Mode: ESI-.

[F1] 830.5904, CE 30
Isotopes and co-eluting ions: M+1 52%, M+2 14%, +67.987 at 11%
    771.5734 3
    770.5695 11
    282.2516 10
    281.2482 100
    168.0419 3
Level 3: PC 18:1_18:1 | C44H84NO8P | [M+HCOO]-. Chain lengths come from the fragments; sn-positions and double-bond positions are open. Elutes at 2108 s.

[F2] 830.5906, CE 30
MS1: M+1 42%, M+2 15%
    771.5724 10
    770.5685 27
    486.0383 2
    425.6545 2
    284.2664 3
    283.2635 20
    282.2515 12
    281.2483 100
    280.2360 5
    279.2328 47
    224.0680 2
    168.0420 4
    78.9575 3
PC 18:1_18:1, C44H84NO8P, [M+HCOO]-; phosphatidylcholine by its class-specific fragments. Double-bond positions are not determined. Elutes at 2125 s.

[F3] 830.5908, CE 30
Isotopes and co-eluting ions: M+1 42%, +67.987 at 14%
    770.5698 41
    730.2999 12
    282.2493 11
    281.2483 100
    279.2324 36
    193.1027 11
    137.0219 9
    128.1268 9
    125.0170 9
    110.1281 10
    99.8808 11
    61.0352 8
[M+HCOO]- of PC 18:1_18:1, C44H84NO8P (rule-based lipid annotation). Chain lengths come from the fragments; sn-positions and double-bond positions are open. Elutes at 2143 s.

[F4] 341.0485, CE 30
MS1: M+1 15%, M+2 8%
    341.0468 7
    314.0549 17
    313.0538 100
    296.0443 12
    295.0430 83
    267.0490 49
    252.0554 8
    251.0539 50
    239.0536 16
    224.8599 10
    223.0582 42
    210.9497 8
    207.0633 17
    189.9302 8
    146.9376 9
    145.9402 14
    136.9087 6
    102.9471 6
Fragment formulas: 313.0538 C9H17N2O6S2-, 295.0430 C9H15N2O5S2-, 267.0490 C8H15N2O4S2-, 251.0539 C8H15N2O3S2-, 239.0536 C7H15N2O3S2-, 210.9497 C3H3N2O5S2-. Precursor ion composition C10H17N2O7S2-; no structure assigned. Elutes at 2235 s.

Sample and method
Source given for the study: Reticulitermes speratus
Mass spectrometer: Q Exactive
Sample metadata: tissue: Worker midgut content; isolate: WMC_MT552; organism: Reticulitermes speratus
